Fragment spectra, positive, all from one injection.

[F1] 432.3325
{81.070, 23};
{83.049, 62} (C5H7O+);
{83.086, 23};
{85.101, 28};
{95.086, 67} (C7H11+);
{97.065, 42} (C6H9O+);
{109.101, 63} (C8H13+);
{111.044, 322} (C6H7O2+);
{115.075, 223} (C6H11O2+);
{129.055, 147};
{143.070, 208} (C7H11O3+);
{161.081, 191} (C7H13O4+);
{183.174, 121} (C12H23O+);
{201.185, 118} (C12H25O2+);
{215.128, 92} (C11H19O4+);
{255.232, 999} (C16H31O2+)
ID: Ion C23H46NO6+, likely [M+NH4]+ of C23H42O6; structure open. Estimated probability 0.99. Elutes at 11.4 min.

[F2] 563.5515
{81.070, 124} (C6H9+);
{83.086, 213} (C6H11+);
{85.076, 50} (C4H9N2+);
{85.101, 39};
{86.060, 45} (C4H8NO+);
{93.070, 71} (C7H9+);
{95.086, 174} (C7H11+);
{97.065, 69} (C6H9O+);
{97.101, 195} (C7H13+);
{100.076, 51} (C5H10NO+);
{101.060, 48} (C5H9O2+);
{107.086, 61} (C8H11+);
{109.101, 108} (C8H13+);
{111.081, 88} (C7H11O+);
{111.117, 116} (C8H15+);
{114.091, 76} (C6H12NO+);
{121.065, 38};
{121.101, 117} (C9H13+);
{123.117, 32};
{125.096, 43} (C8H13O+);
{128.107, 65} (C7H14NO+);
{129.054, 34};
{135.117, 188} (C10H15+);
{137.133, 33};
{139.112, 57} (C9H15O+);
{147.065, 48};
{149.133, 125} (C11H17+);
{163.148, 63} (C12H19+);
{177.164, 56} (C13H21+);
{201.112, 69};
{247.242, 253} (C18H31+);
{265.253, 221} (C18H33O+);
{282.279, 999} (C18H36NO+);
{292.879, 28};
{461.893, 29};
{538.974, 32}
ID: Composition C36H71N2O2+; not identified further. Likely class: Fatty Acyls. Estimated probability 1.00. Elutes at 11.3 min.

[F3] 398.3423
{81.070, 43} (C6H9+);
{83.086, 44} (C6H11+);
{91.054, 108} (C7H7+);
{93.070, 78} (C7H9+);
{95.086, 50} (C7H11+);
{97.101, 30};
{107.086, 36};
{109.101, 36};
{119.086, 999} (C9H11+);
{121.101, 42} (C9H13+);
{128.107, 21};
{136.112, 297} (C9H14N+);
{145.102, 31};
{163.148, 67} (C12H19+);
{181.158, 47} (C12H21O+);
{198.185, 148} (C12H24NO+);
{282.279, 44} (C18H36NO+)
ID: Composition C27H44NO+; not identified further. Estimated probability 0.99. Elutes at 11.8 min.

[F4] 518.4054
{81.070, 46} (C6H9+);
{83.049, 31};
{83.086, 23};
{85.101, 34};
{93.070, 20};
{95.086, 72} (C7H11+);
{97.101, 22};
{101.060, 155} (C5H9O2+);
{109.101, 52} (C8H13+);
{111.044, 193} (C6H7O2+);
{111.117, 24};
{123.116, 27};
{129.055, 191};
{137.133, 25};
{147.065, 120};
{201.112, 98} (C10H17O4+);
{211.206, 153} (C14H27O+);
{229.216, 90} (C14H29O2+);
{283.264, 999} (C18H35O2+)
ID: Ion C28H56NO7+, likely [M+NH4]+ of C28H52O7; structure open. Estimated probability 0.98. Elutes at 11.6 min.

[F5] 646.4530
{81.070, 36};
{83.049, 33};
{85.101, 27};
{95.086, 63} (C7H11+);
{97.101, 32};
{101.060, 131} (C5H9O2+);
{109.101, 40} (C8H13+);
{111.044, 306} (C6H7O2+);
{111.117, 26};
{123.117, 35};
{129.055, 330};
{147.065, 179};
{183.102, 170} (C10H15O3+);
{201.112, 596} (C10H17O4+);
{211.206, 159} (C14H27O+);
{229.217, 72} (C14H29O2+);
{255.159, 23};
{283.263, 999} (C18H35O2+);
{311.149, 25};
{329.160, 66} (C16H25O7+);
{401.217, 236} (C20H33O8+);
{429.321, 49} (C24H45O6+);
{483.369, 62} (C28H51O6+)
ID: Ion C34H64NO10+, likely [M+NH4]+ of C34H60O10; structure open. Estimated probability 0.99. Elutes at 11.5 min.

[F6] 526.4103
{83.049, 40};
{89.060, 21};
{95.086, 25};
{97.065, 31};
{111.044, 294} (C6H7O2+);
{115.075, 169} (C6H11O2+);
{129.055, 107};
{143.070, 755} (C7H11O3+);
{161.081, 999} (C7H13O4+);
{294.280, 166} (C19H36NO+)
ID: Composition C30H56NO6+; not identified further. Another ion of the same compound would help confirm this. Estimated probability 0.96. Elutes at 11.6 min.

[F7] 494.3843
{81.070, 84} (C6H9+);
{83.086, 100} (C6H11+);
{91.054, 45} (C7H7+);
{95.086, 74} (C7H11+);
{97.065, 65} (C6H9O+);
{97.101, 85} (C7H13+);
{107.085, 95} (C8H11+);
{109.065, 69} (C7H9O+);
{109.102, 49} (C8H13+);
{114.843, 48};
{115.076, 83} (C6H11O2+);
{121.101, 108} (C9H13+);
{129.055, 63};
{133.101, 103} (C10H13+);
{134.096, 109} (C9H12N+);
{135.080, 58} (C9H11O+);
{143.071, 74} (C7H11O3+);
{148.112, 114} (C10H14N+);
{149.096, 78} (C10H13O+);
{149.133, 60} (C11H17+);
{154.122, 89} (C9H16NO+);
{166.123, 168} (C10H16NO+);
{167.126, 79};
{169.086, 71} (C9H13O3+);
{198.112, 113} (C10H16NO3+);
{212.128, 93} (C11H18NO3+);
{230.139, 143} (C11H20NO4+);
{247.242, 125} (C18H31+);
{265.253, 133} (C18H33O+);
{282.279, 999} (C18H36NO+);
{283.262, 157};
{334.311, 537} (C22H40NO+);
{352.322, 163} (C22H42NO2+);
{431.373, 125};
{451.730, 59};
{462.288, 53}
ID: Best ion formula, uncertain: C29H52NO5+. Estimated probability 0.84. Elutes at 11.7 min.

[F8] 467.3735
{79.055, 59} (C6H7+);
{81.070, 490} (C6H9+);
{83.086, 425} (C6H11+);
{91.054, 156} (C7H7+);
{93.070, 408} (C7H9+);
{95.086, 298} (C7H11+);
{97.065, 65} (C6H9O+);
{97.101, 386} (C7H13+);
{105.070, 195} (C8H9+);
{107.086, 286} (C8H11+);
{109.101, 533} (C8H13+);
{111.080, 68} (C7H11O+);
{111.117, 155} (C8H15+);
{119.086, 123} (C9H11+);
{121.101, 120} (C9H13+);
{123.117, 423} (C9H15+);
{125.096, 65} (C8H13O+);
{127.075, 60} (C7H11O2+);
{133.101, 999} (C10H13+);
{135.117, 84} (C10H15+);
{147.117, 155} (C11H15+);
{149.133, 85} (C11H17+);
{151.112, 709} (C10H15O+);
{161.133, 131} (C12H17+);
{163.148, 69} (C12H19+);
{165.128, 70} (C11H17O+);
{169.123, 196} (C10H17O2+);
{175.148, 93} (C13H19+);
{179.143, 71} (C12H19O+);
{187.133, 98} (C10H19O3+);
{189.164, 65} (C14H21+);
{245.227, 208} (C18H29+);
{263.237, 216} (C18H31O+);
{281.248, 122} (C18H33O2+);
{299.258, 287} (C18H35O3+);
{467.374, 847} (precursor)
ID: Composition C28H51O5+; not identified further. Estimated probability 0.91. Elutes at 11.4 min.

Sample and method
Source given for the study: environmental samples
Acquired on: Q Exactive
Study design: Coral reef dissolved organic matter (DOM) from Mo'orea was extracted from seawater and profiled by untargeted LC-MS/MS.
Setting: coral reef, Mo'orea
Material: seawater DOM (PPL extract)
Method: Q Exactive LC-MS/MS, PPL extract
Project: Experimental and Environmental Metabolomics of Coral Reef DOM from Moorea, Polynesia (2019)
